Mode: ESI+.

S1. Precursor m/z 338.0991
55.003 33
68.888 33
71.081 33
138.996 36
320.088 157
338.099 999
Likely formula C17H17NO5 ([M+Na]+, ion C17H17NNaO5+). This ion alone may not settle the call. Confidence 0.91. Eluted at 233 s.

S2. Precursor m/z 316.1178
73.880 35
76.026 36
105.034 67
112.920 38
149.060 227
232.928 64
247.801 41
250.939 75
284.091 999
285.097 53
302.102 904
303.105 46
Main product ions: 302.102 C16H16NO5+, 284.091 C16H14NO4+, 149.060 C9H9O2+, 105.034 C7H5O+. Likely formula C17H17NO5 ([M+H]+, ion C17H18NO5+). Confidence 0.97. Eluted at 233 s.

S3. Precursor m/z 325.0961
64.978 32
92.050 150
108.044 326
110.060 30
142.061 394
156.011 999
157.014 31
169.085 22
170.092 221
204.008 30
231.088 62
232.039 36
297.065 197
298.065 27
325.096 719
Fragment formulas: 156.011 C6H6NO2S+, 142.061 C5H8N3O2+, 108.044 C6H6NO+. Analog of sulfacytine (CCn1ccc(NS(=O)(=O)c2ccc(N)cc2)nc1=O); mass difference +30.0106, +CH2O. Likely C13H16N4O4S, observed as [M+H]+. Treat the relationship as a lead only. Eluted at 242 s.

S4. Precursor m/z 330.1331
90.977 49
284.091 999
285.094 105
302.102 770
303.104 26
Main product ions: 302.102 C16H16NO5+, 284.091 C16H14NO4+. Likely formula C18H19NO5 ([M+H]+, ion C18H20NO5+). Confidence 0.98. Eluted at 242 s.

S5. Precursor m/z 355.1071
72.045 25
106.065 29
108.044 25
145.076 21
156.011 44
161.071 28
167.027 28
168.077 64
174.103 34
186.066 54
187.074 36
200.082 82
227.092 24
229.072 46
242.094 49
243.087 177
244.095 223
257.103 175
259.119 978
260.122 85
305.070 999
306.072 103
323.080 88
Fragment formulas: 305.070 C13H13N4O3S+, 259.119 C13H15N4O2+. Likely formula C14H18N4O5S ([M+H]+, ion C14H19N4O5S+). Confidence 0.97. Eluted at 243 s.

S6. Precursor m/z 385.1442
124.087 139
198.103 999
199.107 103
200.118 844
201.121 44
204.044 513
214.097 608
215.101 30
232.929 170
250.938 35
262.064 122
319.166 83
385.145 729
Assigned ions: 319.166 C18H19N6+, 262.064 C12H12N3O2S+, 214.097 C12H12N3O+, 200.118 C12H14N3+, 124.087 C6H10N3+. Likely formula C18H20N6O2S ([M+H]+, ion C18H21N6O2S+). Class: Benzene and substituted derivatives. Confidence 0.99. Eluted at 248 s.
Ranked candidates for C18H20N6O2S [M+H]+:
  Cc1cc(C)nc(Nc2ccc(S(=O)(=O)Nc3nc(C)cc(C)n3)cc2)n1 (in silico), p=23%
  not listed, p=77%

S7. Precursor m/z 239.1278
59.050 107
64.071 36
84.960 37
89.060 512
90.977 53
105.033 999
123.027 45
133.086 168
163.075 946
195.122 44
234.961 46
Main product ions: 163.075 C10H11O2+, 105.033 C7H5O+. Likely formula C13H18O4 ([M+H]+, ion C13H19O4+). Confidence 0.95. Eluted at 252 s.
Ranked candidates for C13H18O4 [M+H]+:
  2-[2-(2-methoxyethoxy)ethoxy]-1-phenylethanone, COCCOCCOCC(=O)c1ccccc1, p=14%
  1-(2-hydroxypropoxy)propan-2-yl benzoate, CC(O)COCC(C)OC(=O)c1ccccc1, p=9%
  not listed, p=77%

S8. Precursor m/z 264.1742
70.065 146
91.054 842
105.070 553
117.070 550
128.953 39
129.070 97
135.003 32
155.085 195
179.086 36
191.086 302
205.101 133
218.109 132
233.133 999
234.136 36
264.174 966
Losses: CH5N (methylamine) to 233.133. Marker ions: 91.054 benzyl/tropylium. C19H21N, seen as [M+H]+. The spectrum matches Nortriptyline, CNCCC=C1c2ccccc2CCc2ccccc21 (MSI level 2). Eluted at 257 s.

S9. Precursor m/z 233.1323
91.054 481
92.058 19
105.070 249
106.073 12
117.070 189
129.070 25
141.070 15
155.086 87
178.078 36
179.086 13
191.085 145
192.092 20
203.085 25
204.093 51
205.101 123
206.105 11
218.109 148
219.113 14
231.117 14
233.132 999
Peaks explained: 105.070 C8H9+, 91.054 C7H7+. The ion is C18H17+. Confidence 1.00. May be an in-source fragment of S8. Eluted at 258 s.

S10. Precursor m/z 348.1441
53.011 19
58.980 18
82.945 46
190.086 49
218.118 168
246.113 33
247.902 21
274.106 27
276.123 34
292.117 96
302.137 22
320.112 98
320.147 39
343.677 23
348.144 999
Assigned ions: 320.147 C17H22NO5+, 320.112 C16H18NO6+, 292.117 C15H18NO5+, 276.123 C15H18NO4+, 218.118 C13H16NO2+, 190.086 C11H12NO2+. Best formula C18H21NO6 as [M+H]+; not identified further. Eluted at 268 s.

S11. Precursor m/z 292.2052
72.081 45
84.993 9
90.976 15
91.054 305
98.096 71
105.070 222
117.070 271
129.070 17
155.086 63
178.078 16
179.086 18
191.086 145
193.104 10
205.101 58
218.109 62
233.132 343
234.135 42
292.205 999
Peaks explained: 233.132 C18H17+, 117.070 C9H9+, 105.070 C8H9+, 91.054 C7H7+. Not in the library, but it fragments like Nortriptyline (CNCCC=C1c2ccccc2CCc2ccccc21) offset by +28.0313 = +C2H4. Likely C21H25N, observed as [M+H]+. The formula is firmer than the structure. Eluted at 270 s.

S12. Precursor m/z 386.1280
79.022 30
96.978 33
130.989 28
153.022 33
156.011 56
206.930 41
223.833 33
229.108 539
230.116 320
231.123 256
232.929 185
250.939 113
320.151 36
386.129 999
Fragments: 320.151 C18H18N5O+, 231.123 C12H15N4O+, 229.108 C12H13N4O+, 156.011 C6H6NO2S+, 79.022 C2H7OS+. Likely formula C18H19N5O3S ([M+H]+, ion C18H20N5O3S+). Confidence 0.97. Eluted at 270 s.
Ranked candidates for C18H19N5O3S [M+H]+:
  Nc1ccc(S(=O)(=O)Nc2nc3ccccc3nc2N2CCOCC2)cc1, p=11%
  not listed, p=89%

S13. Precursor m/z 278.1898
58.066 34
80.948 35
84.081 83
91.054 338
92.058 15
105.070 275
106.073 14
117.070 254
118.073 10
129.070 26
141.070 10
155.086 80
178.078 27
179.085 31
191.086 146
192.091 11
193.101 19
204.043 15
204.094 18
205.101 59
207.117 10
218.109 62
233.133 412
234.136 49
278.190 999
Fragments: 233.133 C18H17+, 191.086 C15H11+, 117.070 C9H9+, 105.070 C8H9+, 91.054 C7H7+, 84.081 C5H10N+. Neutral formula C20H23N ([M+H]+); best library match Amitriptyline, SMILES CN(C)CCC=C1c2ccccc2CCc2ccccc21. Eluted at 277 s.

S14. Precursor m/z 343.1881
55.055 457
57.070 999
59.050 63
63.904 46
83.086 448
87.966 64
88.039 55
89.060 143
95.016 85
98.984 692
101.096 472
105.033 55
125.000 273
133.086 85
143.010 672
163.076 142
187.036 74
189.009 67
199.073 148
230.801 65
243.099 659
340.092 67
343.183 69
Main product ions: 243.099 C8H20O6P+, 143.010 C2H8O5P+, 101.096 C6H13O+, 98.984 H4O4P+, 57.070 C4H9+, 55.055 C4H7+. Likely formula C14H31O7P ([M+H]+, ion C14H32O7P+). Confidence 0.96. Eluted at 280 s.
Ranked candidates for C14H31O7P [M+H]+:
  bis(2-butoxyethyl) 2-hydroxyethyl phosphate, CCCCOCCOP(=O)(OCCO)OCCOCCCC, p=30%
  CCCCOCCOCCOP(=O)(O)OCCOCCCC (in silico), p=11%
  not listed, p=59%

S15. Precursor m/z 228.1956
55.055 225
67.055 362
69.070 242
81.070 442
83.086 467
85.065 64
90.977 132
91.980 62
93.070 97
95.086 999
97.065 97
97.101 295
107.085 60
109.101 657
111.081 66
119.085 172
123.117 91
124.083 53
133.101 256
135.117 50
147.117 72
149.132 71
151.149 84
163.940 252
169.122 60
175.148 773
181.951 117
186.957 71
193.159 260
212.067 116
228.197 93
Fragments: 175.148 C13H19+, 109.101 C8H13+, 95.086 C7H11+, 83.086 C6H11+. The ion is C13H26NO2+. Confidence 1.00. Eluted at 283 s.

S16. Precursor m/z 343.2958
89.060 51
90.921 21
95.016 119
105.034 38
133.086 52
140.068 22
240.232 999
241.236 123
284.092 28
The ion is C19H39N2O3+. Confidence 1.00. Eluted at 297 s.

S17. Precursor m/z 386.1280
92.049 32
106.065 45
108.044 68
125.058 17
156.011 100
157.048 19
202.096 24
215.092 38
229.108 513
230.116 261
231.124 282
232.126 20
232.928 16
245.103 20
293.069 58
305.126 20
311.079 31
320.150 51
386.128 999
Fragment formulas: 231.124 C12H15N4O+, 229.108 C12H13N4O+, 156.011 C6H6NO2S+. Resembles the [M+H]+ spectrum of Sulfapyrazole (Cc1cc(NS(=O)(=O)c2ccc(N)cc2)n(-c2ccccc2)n1, m/z 329.1067); the precursor differs by +C2H3NO. Formula C18H19N5O3S, [M+H]+. The link is tentative. Eluted at 305 s.

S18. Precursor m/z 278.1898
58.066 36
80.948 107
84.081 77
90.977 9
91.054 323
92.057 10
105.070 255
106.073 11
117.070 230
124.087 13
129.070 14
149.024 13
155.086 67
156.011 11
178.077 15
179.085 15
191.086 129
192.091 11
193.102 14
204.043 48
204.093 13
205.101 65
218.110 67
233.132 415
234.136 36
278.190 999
Losses: C2H7N (dimethylamine or ethylamine) to 233.132. Characteristic ions: 91.054 benzyl/tropylium. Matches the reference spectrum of Amitriptyline. Formula C20H23N, ion [M+H]+, structure CN(C)CCC=C1c2ccccc2CCc2ccccc21. Eluted at 307 s.

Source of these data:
Acquired on: Q Exactive
Preparation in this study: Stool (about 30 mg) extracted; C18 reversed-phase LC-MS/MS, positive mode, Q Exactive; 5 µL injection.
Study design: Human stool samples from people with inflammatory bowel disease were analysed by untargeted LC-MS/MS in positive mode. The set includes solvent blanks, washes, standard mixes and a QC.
This injection: method: C18 reversed-phase, positive mode, Q Exactive; run type: standard; material: standard mix
Project: SEED - Hyperbaric
MassIVE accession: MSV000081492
